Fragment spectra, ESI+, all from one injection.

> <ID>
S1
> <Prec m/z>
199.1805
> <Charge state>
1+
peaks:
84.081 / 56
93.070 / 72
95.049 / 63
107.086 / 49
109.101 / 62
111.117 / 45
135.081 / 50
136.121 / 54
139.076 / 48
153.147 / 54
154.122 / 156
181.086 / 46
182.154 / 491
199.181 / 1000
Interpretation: Ion formula probably C11H23N2O+. Confidence 0.75. Eluted at 351 s.
Peak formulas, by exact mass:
- 199.181: C11H23N2O+ (precursor)
- 182.154: C11H20NO+ (NH3 lost)
- 154.122: C9H16NO+ (C2H7N lost)
- 111.117: C8H15+ (C3H8N2O lost)
- 109.101: C8H13+ (C3H10N2O lost)
- 107.086: C8H11+ (C3H12N2O lost)
- 95.049: C6H7O+ (C5H16N2 lost)
- 93.070: C7H9+ (C4H14N2O lost)
- 84.081: C5H10N+ (C6H13NO lost)

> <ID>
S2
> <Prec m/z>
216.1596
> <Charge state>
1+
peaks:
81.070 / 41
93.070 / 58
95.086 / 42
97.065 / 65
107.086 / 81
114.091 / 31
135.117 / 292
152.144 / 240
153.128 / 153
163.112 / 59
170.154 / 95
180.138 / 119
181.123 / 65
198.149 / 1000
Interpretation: Level 3: related to the [M+H]+ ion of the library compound, CCCC(C)CC(CN)CC(=O)O, with +CO (+27.9949 Da). Likely C11H21NO3, observed as [M+H]+. The formula is firmer than the structure. Eluted at 352 s.
Peak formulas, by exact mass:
- 198.149: C11H20NO2+ (H2O lost)
- 181.123: C11H17O2+ (H2O + NH3 lost)
- 180.138: C11H18NO+ (2 H2O lost)
- 170.154: C10H20NO+ (CH2O2 lost)
- 163.112: C11H15O+ (2 H2O + NH3 lost)
- 153.128: C10H17O+ (CH5NO2 lost)
- 152.144: C10H18N+ (CH2O2 + H2O lost)
- 135.117: C10H15+ (CH7NO3 lost)
- 107.086: C8H11+ (C3H11NO3 lost)
- 97.065: C6H9O+ (C5H13NO2 lost)
- 95.086: C7H11+ (C4H11NO3 lost)
- 93.070: C7H9+ (C4H13NO3 lost)
- 81.070: C6H9+ (C5H13NO3 lost)

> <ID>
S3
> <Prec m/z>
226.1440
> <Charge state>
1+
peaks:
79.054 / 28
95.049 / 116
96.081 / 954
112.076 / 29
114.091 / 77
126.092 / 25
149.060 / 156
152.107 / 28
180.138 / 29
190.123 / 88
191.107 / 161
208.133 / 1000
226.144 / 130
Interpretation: Composition C12H20NO3+; not identified further. Confidence 1.00. Eluted at 344 s.
Peak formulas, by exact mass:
- 226.144: C12H20NO3+ (precursor)
- 208.133: C12H18NO2+ (H2O lost)
- 191.107: C12H15O2+ (H2O + NH3 lost)
- 190.123: C12H16NO+ (2 H2O lost)
- 149.060: C9H9O2+ (C3H11NO lost)
- 114.091: C6H12NO+ (C6H8O2 lost)
- 96.081: C6H10N+ (C6H10O3 lost)
- 95.049: C6H7O+ (C6H13NO2 lost)

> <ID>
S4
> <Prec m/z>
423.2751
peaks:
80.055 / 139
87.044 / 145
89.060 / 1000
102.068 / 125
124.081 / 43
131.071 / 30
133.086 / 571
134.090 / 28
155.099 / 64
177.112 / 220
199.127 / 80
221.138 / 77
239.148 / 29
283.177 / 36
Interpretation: Unassigned. Eluted at 313 s.

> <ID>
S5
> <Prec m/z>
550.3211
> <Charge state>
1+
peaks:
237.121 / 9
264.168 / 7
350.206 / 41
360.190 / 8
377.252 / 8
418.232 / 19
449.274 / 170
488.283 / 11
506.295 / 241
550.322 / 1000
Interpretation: Likely formula C25H45N5O7 ([M+Na]+, ion C25H45N5NaO7+). Confidence 0.97. Eluted at 315 s.
Peak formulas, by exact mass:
- 550.322: C25H45N5NaO7+ (precursor)
- 506.295: C23H41N5NaO6+ (C2H4O lost)
- 488.283: C23H39N5NaO5+ (C2H6O2 lost)
- 449.274: C21H38N4NaO5+ (C4H7NO2 lost)
- 350.206: C16H29N3NaO4+

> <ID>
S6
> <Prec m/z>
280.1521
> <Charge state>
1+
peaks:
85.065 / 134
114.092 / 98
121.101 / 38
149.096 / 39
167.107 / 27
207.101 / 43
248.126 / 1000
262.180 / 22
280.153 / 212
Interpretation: Composition C13H23NNaO4+; not identified further. This ion alone may not settle the call. Confidence 0.91. Eluted at 342 s.
Peak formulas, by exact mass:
- 280.153: C13H23NNaO4+ (precursor)
- 248.126: C12H19NNaO3+ (CH4O lost)
- 207.101: C12H15O3+ (CH8NNaO lost)
- 114.092: C6H12NO+ (C7H11NaO3 lost)
- 85.065: C5H9O+ (C8H14NNaO3 lost)

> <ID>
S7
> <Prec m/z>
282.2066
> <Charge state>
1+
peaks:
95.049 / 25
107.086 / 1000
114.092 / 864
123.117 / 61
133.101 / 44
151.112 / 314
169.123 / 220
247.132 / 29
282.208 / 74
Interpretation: Composition C16H28NO3+; not identified further. Confidence 0.99. Eluted at 359 s.
Peak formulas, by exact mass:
- 282.208: C16H28NO3+ (precursor)
- 169.123: C10H17O2+ (C6H11NO lost)
- 151.112: C10H15O+ (C6H13NO2 lost)
- 133.101: C10H13+ (C6H15NO3 lost)
- 123.117: C9H15+ (C7H13NO3 lost)
- 114.092: C6H12NO+ (C10H16O2 lost)
- 107.086: C8H11+ (C8H17NO3 lost)

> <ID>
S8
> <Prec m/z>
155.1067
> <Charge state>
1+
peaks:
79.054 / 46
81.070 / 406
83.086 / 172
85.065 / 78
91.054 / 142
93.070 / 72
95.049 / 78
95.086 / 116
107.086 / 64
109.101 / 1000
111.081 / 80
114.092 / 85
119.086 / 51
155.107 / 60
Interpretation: Composition C9H15O2+; not identified further. Confidence 1.00. Eluted at 353 s.
Peak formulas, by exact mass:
- 155.107: C9H15O2+ (precursor)
- 119.086: C9H11+ (2 H2O lost)
- 111.081: C7H11O+ (C2H4O lost)
- 109.101: C8H13+ (CH2O2 lost)
- 107.086: C8H11+ (CH4O2 lost)
- 95.086: C7H11+ (C2H4O2 lost)
- 95.049: C6H7O+ (C3H8O lost)
- 93.070: C7H9+ (C2H6O2 lost)
- 91.054: C7H7+ (C2H8O2 lost)
- 85.065: C5H9O+ (C4H6O lost)
- 83.086: C6H11+ (C3H4O2 lost)
- 81.070: C6H9+ (C3H6O2 lost)
- 79.054: C6H7+ (C3H8O2 lost)

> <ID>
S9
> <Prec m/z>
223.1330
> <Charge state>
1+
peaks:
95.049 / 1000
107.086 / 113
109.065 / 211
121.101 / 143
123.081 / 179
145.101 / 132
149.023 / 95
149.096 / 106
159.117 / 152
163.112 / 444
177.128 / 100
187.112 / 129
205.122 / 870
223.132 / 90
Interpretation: Composition C13H19O3+; not identified further. Confidence 1.00. Eluted at 327 s.
Peak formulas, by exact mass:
- 223.132: C13H19O3+ (precursor)
- 205.122: C13H17O2+ (H2O lost)
- 187.112: C13H15O+ (2 H2O lost)
- 177.128: C12H17O+ (CH2O2 lost)
- 163.112: C11H15O+ (C2H4O2 lost)
- 159.117: C12H15+ (CH2O2 + H2O lost)
- 149.096: C10H13O+ (C3H6O2 lost)
- 145.101: C11H13+ (C2H6O3 lost)
- 123.081: C8H11O+ (C5H8O2 lost)
- 121.101: C9H13+ (C4H6O3 lost)
- 109.065: C7H9O+ (C6H10O2 lost)
- 107.086: C8H11+ (C5H8O3 lost)
- 95.049: C6H7O+ (C7H12O2 lost)

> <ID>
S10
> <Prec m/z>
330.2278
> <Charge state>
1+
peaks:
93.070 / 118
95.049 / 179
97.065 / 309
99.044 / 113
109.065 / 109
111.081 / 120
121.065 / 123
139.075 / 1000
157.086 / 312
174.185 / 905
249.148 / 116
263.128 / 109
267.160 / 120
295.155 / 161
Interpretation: Composition C17H32NO5+; not identified further. Confidence 0.99. Eluted at 346 s.
Peak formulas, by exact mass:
- 267.160: C15H23O4+ (C2H9NO lost)
- 249.148: C15H21O3+ (C2H11NO2 lost)
- 174.185: C10H24NO+ (C7H8O4 lost)
- 157.086: C8H13O3+ (C9H19NO2 lost)
- 139.075: C8H11O2+ (C9H21NO3 lost)
- 121.065: C8H9O+
- 111.081: C7H11O+
- 109.065: C7H9O+
- 99.044: C5H7O2+
- 97.065: C6H9O+
- 95.049: C6H7O+
- 93.070: C7H9+

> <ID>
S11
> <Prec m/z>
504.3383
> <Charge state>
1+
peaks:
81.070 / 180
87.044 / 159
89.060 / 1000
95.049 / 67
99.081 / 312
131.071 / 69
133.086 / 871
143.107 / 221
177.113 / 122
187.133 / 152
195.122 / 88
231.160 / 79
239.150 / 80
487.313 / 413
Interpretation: Likely formula C22H46O11 ([M+NH4]+, ion C22H50NO11+). Class: Organooxygen compounds. Confidence 0.97. Eluted at 310 s.
Peak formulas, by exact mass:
- 487.313: C22H47O11+ (NH3 lost)
- 239.150: C10H23O6+
- 231.160: C12H23O4+
- 195.122: C8H19O5+
- 187.133: C10H19O3+
- 177.113: C8H17O4+
- 143.107: C8H15O2+
- 133.086: C6H13O3+
- 131.071: C6H11O3+
- 99.081: C6H11O+
- 95.049: C6H7O+
- 89.060: C4H9O2+
- 87.044: C4H7O2+
- 81.070: C6H9+

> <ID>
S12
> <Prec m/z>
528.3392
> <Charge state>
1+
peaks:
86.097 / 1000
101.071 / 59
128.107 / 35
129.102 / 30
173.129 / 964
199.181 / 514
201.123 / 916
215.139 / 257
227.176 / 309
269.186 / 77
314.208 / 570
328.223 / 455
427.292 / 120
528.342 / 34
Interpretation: Likely formula C25H45N5O7 ([M+H]+, ion C25H46N5O7+). Class: Carboxylic acids and derivatives. Confidence 0.97. Eluted at 315 s.
Peak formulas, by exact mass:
- 528.342: C25H46N5O7+ (precursor)
- 427.292: C21H39N4O5+ (C4H7NO2 lost)
- 328.223: C16H30N3O4+
- 314.208: C15H28N3O4+
- 269.186: C14H25N2O3+
- 227.176: C12H23N2O2+
- 215.139: C10H19N2O3+
- 201.123: C9H17N2O3+
- 199.181: C11H23N2O+
- 173.129: C8H17N2O2+
- 101.071: C4H9N2O+
- 86.097: C5H12N+

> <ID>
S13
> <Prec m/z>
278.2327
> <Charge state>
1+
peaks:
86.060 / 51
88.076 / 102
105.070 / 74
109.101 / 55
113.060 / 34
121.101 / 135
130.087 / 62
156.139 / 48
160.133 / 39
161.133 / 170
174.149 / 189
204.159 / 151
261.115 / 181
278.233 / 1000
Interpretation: Likely formula C14H31NO4 ([M+H]+, ion C14H32NO4+). Confidence 0.93. Eluted at 332 s.
Structure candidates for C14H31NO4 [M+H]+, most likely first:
- 1-butoxy-3-[(3-butoxy-2-hydroxypropyl)amino]propan-2-ol, CCCCOCC(O)CNCC(O)COCCCC: 27%
- none of these: 73%
Peak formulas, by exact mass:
- 278.233: C14H32NO4+ (precursor)
- 204.159: C10H22NO3+ (C4H10O lost)
- 174.149: C9H20NO2+ (C5H12O2 lost)
- 161.133: C12H17+ (C2H15NO4 lost)
- 160.133: C8H18NO2+ (C6H14O2 lost)
- 130.087: C6H12NO2+ (C8H20O2 lost)
- 121.101: C9H13+ (C5H19NO4 lost)
- 113.060: C6H9O2+ (C8H23NO2 lost)
- 109.101: C8H13+ (C6H19NO4 lost)
- 105.070: C8H9+ (C6H23NO4 lost)
- 88.076: C4H10NO+ (C10H22O3 lost)
- 86.060: C4H8NO+ (C10H24O3 lost)

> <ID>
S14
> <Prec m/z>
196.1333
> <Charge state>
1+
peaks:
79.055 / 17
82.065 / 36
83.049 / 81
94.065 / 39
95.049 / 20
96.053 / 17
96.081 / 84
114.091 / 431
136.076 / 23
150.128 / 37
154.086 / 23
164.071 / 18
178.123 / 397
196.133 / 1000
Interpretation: Composition C11H18NO2+; not identified further. Confidence 1.00. Eluted at 317 s.
Peak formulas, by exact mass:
- 196.133: C11H18NO2+ (precursor)
- 178.123: C11H16NO+ (H2O lost)
- 154.086: C8H12NO2+ (C3H6 lost)
- 150.128: C10H16N+ (CH2O2 lost)
- 136.076: C8H10NO+ (C3H8O lost)
- 114.091: C6H12NO+ (C5H6O lost)
- 96.081: C6H10N+ (C5H8O2 lost)
- 95.049: C6H7O+ (C5H11NO lost)
- 94.065: C6H8N+ (C5H10O2 lost)
- 83.049: C5H7O+ (C6H11NO lost)
- 82.065: C5H8N+ (C6H10O2 lost)
- 79.055: C6H7+ (C5H11NO2 lost)

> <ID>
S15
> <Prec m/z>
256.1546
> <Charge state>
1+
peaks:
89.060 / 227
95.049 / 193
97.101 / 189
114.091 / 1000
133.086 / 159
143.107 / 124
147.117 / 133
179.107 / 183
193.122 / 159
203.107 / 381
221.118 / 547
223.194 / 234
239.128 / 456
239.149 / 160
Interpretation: Composition C13H22NO4+; not identified further. Confidence 1.00. Eluted at 348 s.
Peak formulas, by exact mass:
- 239.128: C13H19O4+ (NH3 lost)
- 221.118: C13H17O3+ (H2O + NH3 lost)
- 203.107: C13H15O2+ (2 H2O + NH3 lost)
- 193.122: C12H17O2+ (CH5NO2 lost)
- 179.107: C11H15O2+ (C2H7NO2 lost)
- 147.117: C11H15+ (C2H7NO4 lost)
- 143.107: C8H15O2+ (C5H7NO2 lost)
- 133.086: C6H13O3+ (C7H9NO lost)
- 97.101: C7H13+ (C6H9NO4 lost)
- 95.049: C6H7O+ (C7H15NO3 lost)
- 89.060: C4H9O2+ (C9H13NO2 lost)

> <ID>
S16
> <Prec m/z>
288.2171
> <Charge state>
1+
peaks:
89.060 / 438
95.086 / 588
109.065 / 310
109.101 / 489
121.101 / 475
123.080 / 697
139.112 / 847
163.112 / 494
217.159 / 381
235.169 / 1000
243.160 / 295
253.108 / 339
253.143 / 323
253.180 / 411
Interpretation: Likely formula C15H26O4 ([M+NH4]+, ion C15H30NO4+). Confidence 0.97. Eluted at 317 s.
Peak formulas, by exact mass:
- 253.180: C15H25O3+ (H2O + NH3 lost)
- 243.160: C13H23O4+ (C2H7N lost)
- 235.169: C15H23O2+ (2 H2O + NH3 lost)
- 217.159: C15H21O+ (H9NO3 lost)
- 139.112: C9H15O+ (C6H15NO3 lost)
- 123.080: C8H11O+ (C7H19NO3 lost)
- 121.101: C9H13+ (C6H17NO4 lost)
- 109.101: C8H13+ (C7H17NO4 lost)
- 109.065: C7H9O+ (C8H21NO3 lost)
- 95.086: C7H11+ (C8H19NO4 lost)

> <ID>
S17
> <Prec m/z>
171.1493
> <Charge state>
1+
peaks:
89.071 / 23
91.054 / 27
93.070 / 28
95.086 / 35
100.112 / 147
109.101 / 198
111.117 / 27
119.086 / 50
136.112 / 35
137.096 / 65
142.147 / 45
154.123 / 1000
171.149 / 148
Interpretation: Likely formula C9H18N2O ([M+H]+, ion C9H19N2O+). Confidence 0.73. Eluted at 352 s.
Structure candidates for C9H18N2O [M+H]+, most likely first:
- 2-[1-(aminomethyl)cyclohexyl]acetamide, NCC1(CC(N)=O)CCCCC1: 18%
- 7-(3-aminopropyl)azepan-2-one, NCCCC1CCCCC(=O)N1: 3%
- none of these: 79%
Peak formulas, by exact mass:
- 171.149: C9H19N2O+ (precursor)
- 154.123: C9H16NO+ (NH3 lost)
- 109.101: C8H13+ (CH6N2O lost)
- 100.112: C6H14N+ (C3H5NO lost)

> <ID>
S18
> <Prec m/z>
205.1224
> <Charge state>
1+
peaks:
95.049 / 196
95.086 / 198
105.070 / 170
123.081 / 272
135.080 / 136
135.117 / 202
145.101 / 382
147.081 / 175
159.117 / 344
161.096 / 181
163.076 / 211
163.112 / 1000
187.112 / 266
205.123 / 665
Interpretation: Composition C13H17O2+; not identified further. Confidence 1.00. Eluted at 350 s.
Peak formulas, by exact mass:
- 205.123: C13H17O2+ (precursor)
- 187.112: C13H15O+ (H2O lost)
- 163.112: C11H15O+ (C2H2O lost)
- 163.076: C10H11O2+ (C3H6 lost)
- 161.096: C11H13O+ (C2H4O lost)
- 159.117: C12H15+ (CH2O2 lost)
- 147.081: C10H11O+ (C3H6O lost)
- 145.101: C11H13+ (C2H4O2 lost)
- 135.117: C10H15+ (C3H2O2 lost)
- 135.080: C9H11O+ (C4H6O lost)
- 123.081: C8H11O+ (C5H6O lost)
- 105.070: C8H9+ (C5H8O2 lost)
- 95.086: C7H11+ (C6H6O2 lost)
- 95.049: C6H7O+ (C7H10O lost)

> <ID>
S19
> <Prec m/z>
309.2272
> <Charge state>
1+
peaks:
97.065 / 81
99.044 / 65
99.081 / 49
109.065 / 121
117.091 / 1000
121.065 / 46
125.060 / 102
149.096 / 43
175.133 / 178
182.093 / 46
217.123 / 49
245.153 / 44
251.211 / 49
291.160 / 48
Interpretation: Likely formula C15H32O6 ([M+H]+, ion C15H33O6+). Confidence 0.97. Eluted at 334 s.
Peak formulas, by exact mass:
- 175.133: C9H19O3+ (C6H14O3 lost)
- 149.096: C10H13O+ (C5H20O5 lost)
- 125.060: C7H9O2+ (C8H24O4 lost)
- 121.065: C8H9O+ (C7H24O5 lost)
- 117.091: C6H13O2+ (C9H20O4 lost)
- 109.065: C7H9O+
- 99.081: C6H11O+
- 99.044: C5H7O2+
- 97.065: C6H9O+

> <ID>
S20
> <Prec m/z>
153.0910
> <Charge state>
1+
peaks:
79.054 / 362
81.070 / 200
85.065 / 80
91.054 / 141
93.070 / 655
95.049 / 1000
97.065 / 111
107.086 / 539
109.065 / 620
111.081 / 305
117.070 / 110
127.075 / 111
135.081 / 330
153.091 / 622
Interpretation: Composition C9H13O2+; not identified further. Confidence 1.00. Eluted at 342 s.
Peak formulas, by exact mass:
- 153.091: C9H13O2+ (precursor)
- 135.081: C9H11O+ (H2O lost)
- 127.075: C7H11O2+ (C2H2 lost)
- 117.070: C9H9+ (2 H2O lost)
- 111.081: C7H11O+ (C2H2O lost)
- 109.065: C7H9O+ (C2H4O lost)
- 107.086: C8H11+ (CH2O2 lost)
- 97.065: C6H9O+ (C3H4O lost)
- 95.049: C6H7O+ (C3H6O lost)
- 93.070: C7H9+ (C2H4O2 lost)
- 91.054: C7H7+ (C2H6O2 lost)
- 85.065: C5H9O+ (C4H4O lost)
- 81.070: C6H9+ (C3H4O2 lost)
- 79.054: C6H7+ (C3H6O2 lost)

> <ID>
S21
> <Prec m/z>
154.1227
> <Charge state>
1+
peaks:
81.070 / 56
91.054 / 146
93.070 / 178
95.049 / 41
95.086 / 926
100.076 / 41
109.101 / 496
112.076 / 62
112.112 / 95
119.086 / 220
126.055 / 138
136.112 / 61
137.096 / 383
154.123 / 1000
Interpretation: Composition C9H16NO+; not identified further. Confidence 1.00. Eluted at 353 s.
Peak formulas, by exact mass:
- 154.123: C9H16NO+ (precursor)
- 137.096: C9H13O+ (NH3 lost)
- 136.112: C9H14N+ (H2O lost)
- 119.086: C9H11+ (H2O + NH3 lost)
- 112.112: C7H14N+ (C2H2O lost)
- 112.076: C6H10NO+ (C3H6 lost)
- 109.101: C8H13+ (CH3NO lost)
- 100.076: C5H10NO+ (C4H6 lost)
- 95.086: C7H11+ (C2H5NO lost)
- 95.049: C6H7O+ (C3H9N lost)
- 93.070: C7H9+ (C2H7NO lost)
- 91.054: C7H7+ (C2H9NO lost)
- 81.070: C6H9+ (C3H7NO lost)

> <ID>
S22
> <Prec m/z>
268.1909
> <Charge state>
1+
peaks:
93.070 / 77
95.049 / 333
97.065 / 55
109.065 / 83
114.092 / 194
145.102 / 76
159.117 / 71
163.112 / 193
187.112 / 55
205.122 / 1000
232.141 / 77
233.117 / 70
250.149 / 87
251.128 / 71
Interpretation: Composition C15H26NO3+; not identified further. Confidence 1.00. Eluted at 309 s.
Peak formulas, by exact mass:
- 205.122: C13H17O2+ (C2H9NO lost)
- 187.112: C13H15O+ (C2H11NO2 lost)
- 163.112: C11H15O+ (C4H11NO2 lost)
- 159.117: C12H15+ (C3H11NO3 lost)
- 145.102: C11H13+ (C4H13NO3 lost)
- 109.065: C7H9O+ (C8H17NO2 lost)
- 97.065: C6H9O+ (C9H17NO2 lost)
- 95.049: C6H7O+ (C9H19NO2 lost)
- 93.070: C7H9+ (C8H17NO3 lost)

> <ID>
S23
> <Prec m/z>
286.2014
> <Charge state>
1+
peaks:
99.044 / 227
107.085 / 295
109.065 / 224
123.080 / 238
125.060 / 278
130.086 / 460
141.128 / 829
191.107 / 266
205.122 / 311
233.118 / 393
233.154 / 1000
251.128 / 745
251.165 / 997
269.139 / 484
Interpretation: Composition C15H28NO4+; not identified further. Confidence 0.99. Eluted at 307 s.
Peak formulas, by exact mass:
- 251.165: C15H23O3+ (H2O + NH3 lost)
- 233.154: C15H21O2+ (2 H2O + NH3 lost)
- 205.122: C13H17O2+ (C2H11NO2 lost)
- 191.107: C12H15O2+ (C3H13NO2 lost)
- 141.128: C9H17O+ (C6H11NO3 lost)
- 125.060: C7H9O2+ (C8H19NO2 lost)
- 123.080: C8H11O+ (C7H17NO3 lost)
- 109.065: C7H9O+ (C8H19NO3 lost)
- 107.085: C8H11+ (C7H17NO4 lost)
- 99.044: C5H7O2+ (C10H21NO2 lost)

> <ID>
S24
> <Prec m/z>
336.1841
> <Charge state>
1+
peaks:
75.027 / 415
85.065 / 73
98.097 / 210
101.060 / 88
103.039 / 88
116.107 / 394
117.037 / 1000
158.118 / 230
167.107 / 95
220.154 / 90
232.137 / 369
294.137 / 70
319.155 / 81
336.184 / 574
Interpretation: Ion formula probably C15H30NO5S+. Confidence 0.88. Eluted at 322 s.
Peak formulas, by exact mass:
- 336.184: C15H30NO5S+ (precursor)
- 294.137: C12H24NO5S+ (C3H6 lost)
- 232.137: C11H22NO2S+ (C4H8O3 lost)
- 220.154: C10H22NO4+ (C5H8OS lost)
- 167.107: C10H15O2+ (C5H15NO3S lost)
- 158.118: C8H16NO2+ (C7H14O3S lost)
- 117.037: C5H9OS+
- 116.107: C6H14NO+
- 103.039: C4H7O3+
- 101.060: C5H9O2+
- 98.097: C6H12N+
- 85.065: C5H9O+
- 75.027: C3H7S+

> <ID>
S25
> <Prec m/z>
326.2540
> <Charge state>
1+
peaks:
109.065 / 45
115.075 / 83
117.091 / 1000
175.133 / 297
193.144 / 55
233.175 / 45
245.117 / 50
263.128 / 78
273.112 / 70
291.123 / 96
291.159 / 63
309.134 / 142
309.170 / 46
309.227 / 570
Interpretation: Likely formula C15H32O6 ([M+NH4]+, ion C15H36NO6+). Confidence 0.98. Eluted at 335 s.
Peak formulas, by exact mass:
- 309.227: C15H33O6+ (NH3 lost)
- 233.175: C12H25O4+ (C3H11NO2 lost)
- 193.144: C9H21O4+ (C6H15NO2 lost)
- 175.133: C9H19O3+ (C6H17NO3 lost)
- 117.091: C6H13O2+
- 115.075: C6H11O2+
- 109.065: C7H9O+

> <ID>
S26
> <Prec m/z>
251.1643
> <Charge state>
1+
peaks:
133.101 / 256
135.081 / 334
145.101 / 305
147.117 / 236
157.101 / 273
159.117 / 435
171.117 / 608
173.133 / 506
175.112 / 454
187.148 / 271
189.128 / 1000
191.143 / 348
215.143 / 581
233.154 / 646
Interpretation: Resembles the [M+H]+ spectrum of Burrodin (C=C1C(=O)OC2CC(C)C3C(O)CC(=O)C3(C)CC12, m/z 265.1434); the precursor differs by +H2 -O. Ion C15H23O3+, neutral C15H22O3. Treat the relationship as a lead only. Eluted at 357 s.
Peak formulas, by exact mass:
- 233.154: C15H21O2+ (H2O lost)
- 215.143: C15H19O+ (2 H2O lost)
- 191.143: C13H19O+ (C2H4O2 lost)
- 189.128: C13H17O+ (C2H6O2 lost)
- 187.148: C14H19+ (CH2O2 + H2O lost)
- 175.112: C12H15O+ (C3H8O2 lost)
- 173.133: C13H17+ (C2H6O3 lost)
- 171.117: C13H15+ (C2H8O3 lost)
- 159.117: C12H15+ (C3H8O3 lost)
- 157.101: C12H13+ (C3H10O3 lost)
- 147.117: C11H15+ (C4H8O3 lost)
- 145.101: C11H13+ (C4H10O3 lost)
- 135.081: C9H11O+ (C6H12O2 lost)
- 133.101: C10H13+ (C5H10O3 lost)

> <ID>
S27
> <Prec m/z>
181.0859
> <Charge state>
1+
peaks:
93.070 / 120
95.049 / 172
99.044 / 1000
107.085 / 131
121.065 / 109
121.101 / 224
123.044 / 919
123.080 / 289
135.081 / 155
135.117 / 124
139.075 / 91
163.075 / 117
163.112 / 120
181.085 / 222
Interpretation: Composition C10H13O3+; not identified further. Confidence 1.00. Eluted at 328 s.
Peak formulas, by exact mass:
- 181.085: C10H13O3+ (precursor)
- 163.075: C10H11O2+ (H2O lost)
- 139.075: C8H11O2+ (C2H2O lost)
- 135.081: C9H11O+ (CH2O2 lost)
- 123.080: C8H11O+ (C2H2O2 lost)
- 123.044: C7H7O2+ (C3H6O lost)
- 121.065: C8H9O+ (C2H4O2 lost)
- 107.085: C8H11+ (C2H2O3 lost)
- 99.044: C5H7O2+ (C5H6O lost)
- 95.049: C6H7O+ (C4H6O2 lost)
- 93.070: C7H9+ (C3H4O3 lost)

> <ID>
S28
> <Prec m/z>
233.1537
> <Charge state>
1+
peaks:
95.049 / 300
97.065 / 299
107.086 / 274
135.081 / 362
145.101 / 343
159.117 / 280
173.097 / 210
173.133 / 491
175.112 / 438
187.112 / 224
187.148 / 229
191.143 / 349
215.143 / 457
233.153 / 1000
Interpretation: Composition C15H21O2+; not identified further. Confidence 1.00. Co-elutes with S26, which gives this ion as a fragment: possibly formed in the source. Eluted at 357 s.
Peak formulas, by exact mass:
- 233.153: C15H21O2+ (precursor)
- 215.143: C15H19O+ (H2O lost)
- 191.143: C13H19O+ (C2H2O lost)
- 187.148: C14H19+ (CH2O2 lost)
- 187.112: C13H15O+ (C2H6O lost)
- 175.112: C12H15O+ (C3H6O lost)
- 173.133: C13H17+ (C2H4O2 lost)
- 173.097: C12H13O+ (C3H8O lost)
- 159.117: C12H15+ (C3H6O2 lost)
- 145.101: C11H13+ (C4H8O2 lost)
- 135.081: C9H11O+ (C6H10O lost)
- 107.086: C8H11+ (C7H10O2 lost)
- 97.065: C6H9O+ (C9H12O lost)
- 95.049: C6H7O+ (C9H14O lost)

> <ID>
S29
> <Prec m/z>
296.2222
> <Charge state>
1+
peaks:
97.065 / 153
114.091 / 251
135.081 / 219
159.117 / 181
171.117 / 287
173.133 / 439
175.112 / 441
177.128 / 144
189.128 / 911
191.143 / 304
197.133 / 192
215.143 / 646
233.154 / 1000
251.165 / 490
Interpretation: Composition C17H30NO3+; not identified further. Confidence 0.95. Eluted at 360 s.
Peak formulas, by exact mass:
- 251.165: C15H23O3+ (C2H7N lost)
- 233.154: C15H21O2+ (C2H9NO lost)
- 215.143: C15H19O+ (C2H11NO2 lost)
- 197.133: C15H17+ (C2H13NO3 lost)
- 191.143: C13H19O+ (C4H11NO2 lost)
- 177.128: C12H17O+ (C5H13NO2 lost)
- 159.117: C12H15+ (C5H15NO3 lost)
- 135.081: C9H11O+ (C8H19NO2 lost)
- 97.065: C6H9O+ (C11H21NO2 lost)

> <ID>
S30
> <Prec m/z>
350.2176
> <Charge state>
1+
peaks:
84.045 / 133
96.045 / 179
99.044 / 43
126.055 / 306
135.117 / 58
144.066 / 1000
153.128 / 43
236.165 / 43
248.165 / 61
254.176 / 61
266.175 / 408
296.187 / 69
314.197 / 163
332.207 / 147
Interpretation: Composition C16H32NO7+; not identified further. Confidence 1.00. Eluted at 361 s.
Peak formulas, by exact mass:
- 332.207: C16H30NO6+ (H2O lost)
- 314.197: C16H28NO5+ (2 H2O lost)
- 296.187: C16H26NO4+ (3 H2O lost)
- 266.175: C15H24NO3+ (CH8O4 lost)
- 254.176: C14H24NO3+ (C2H8O4 lost)
- 248.165: C15H22NO2+ (CH10O5 lost)
- 236.165: C14H22NO2+ (C2H10O5 lost)
- 153.128: C10H17O+ (C6H15NO6 lost)
- 144.066: C6H10NO3+
- 135.117: C10H15+
- 126.055: C6H8NO2+
- 99.044: C5H7O2+
- 96.045: C5H6NO+
- 84.045: C4H6NO+

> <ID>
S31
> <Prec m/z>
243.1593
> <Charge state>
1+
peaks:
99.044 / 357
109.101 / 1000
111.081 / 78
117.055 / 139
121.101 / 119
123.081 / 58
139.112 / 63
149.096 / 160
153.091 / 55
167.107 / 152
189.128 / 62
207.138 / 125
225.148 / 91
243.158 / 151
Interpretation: Composition C13H23O4+; not identified further. Confidence 1.00. Eluted at 318 s.
Peak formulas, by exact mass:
- 243.158: C13H23O4+ (precursor)
- 225.148: C13H21O3+ (H2O lost)
- 207.138: C13H19O2+ (2 H2O lost)
- 189.128: C13H17O+ (3 H2O lost)
- 167.107: C10H15O2+ (C3H8O2 lost)
- 153.091: C9H13O2+ (C4H10O2 lost)
- 149.096: C10H13O+ (C3H10O3 lost)
- 139.112: C9H15O+ (C4H8O3 lost)
- 123.081: C8H11O+ (C5H12O3 lost)
- 121.101: C9H13+ (C4H10O4 lost)
- 117.055: C5H9O3+ (C8H14O lost)
- 111.081: C7H11O+ (C6H12O3 lost)
- 109.101: C8H13+ (C5H10O4 lost)
- 99.044: C5H7O2+ (C8H16O2 lost)

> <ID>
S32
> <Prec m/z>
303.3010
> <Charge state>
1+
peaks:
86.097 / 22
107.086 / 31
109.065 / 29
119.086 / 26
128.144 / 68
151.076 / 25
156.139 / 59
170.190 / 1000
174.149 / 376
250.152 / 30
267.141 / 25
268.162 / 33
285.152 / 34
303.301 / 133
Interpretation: Likely formula C17H38N2O2 ([M+H]+, ion C17H39N2O2+). Class: Organonitrogen compounds. Confidence 0.93. Eluted at 320 s.
Structure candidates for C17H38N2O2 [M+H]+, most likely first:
- CCCCN(CCCC)CC(C)N(CC(C)O)CC(C)O: 11%
- CCCCN(CCCC)C(C)CN(CC(C)O)CC(C)O: 3%
- CCCCN(CCCC)C(CC)N(CC(C)O)CC(C)O (in silico): 3%
- CCCCN(CCCC)CCCN(CC(C)O)CC(C)O: 3%
- none of these: 80%
Peak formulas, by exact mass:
- 303.301: C17H39N2O2+ (precursor)
- 174.149: C9H20NO2+ (C8H19N lost)
- 170.190: C11H24N+ (C6H15NO2 lost)
- 156.139: C9H18NO+ (C8H21NO lost)
- 128.144: C8H18N+ (C9H21NO2 lost)

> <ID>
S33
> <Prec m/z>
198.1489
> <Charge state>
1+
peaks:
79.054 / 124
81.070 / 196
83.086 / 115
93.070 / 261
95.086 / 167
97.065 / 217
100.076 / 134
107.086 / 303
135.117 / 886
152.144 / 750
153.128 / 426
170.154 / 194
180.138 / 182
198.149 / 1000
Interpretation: Composition C11H20NO2+; not identified further. Confidence 1.00. Eluted at 351 s.
Peak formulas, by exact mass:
- 198.149: C11H20NO2+ (precursor)
- 180.138: C11H18NO+ (H2O lost)
- 170.154: C10H20NO+ (CO lost)
- 153.128: C10H17O+ (CH3NO lost)
- 152.144: C10H18N+ (CH2O2 lost)
- 135.117: C10H15+ (CH5NO2 lost)
- 107.086: C8H11+ (C3H9NO2 lost)
- 100.076: C5H10NO+ (C6H10O lost)
- 97.065: C6H9O+ (C5H11NO lost)
- 95.086: C7H11+ (C4H9NO2 lost)
- 93.070: C7H9+ (C4H11NO2 lost)
- 83.086: C6H11+ (C5H9NO2 lost)
- 81.070: C6H9+ (C5H11NO2 lost)
- 79.054: C6H7+ (C5H13NO2 lost)

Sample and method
Source given for the study: environmental samples
Acquired on: Q Exactive
Study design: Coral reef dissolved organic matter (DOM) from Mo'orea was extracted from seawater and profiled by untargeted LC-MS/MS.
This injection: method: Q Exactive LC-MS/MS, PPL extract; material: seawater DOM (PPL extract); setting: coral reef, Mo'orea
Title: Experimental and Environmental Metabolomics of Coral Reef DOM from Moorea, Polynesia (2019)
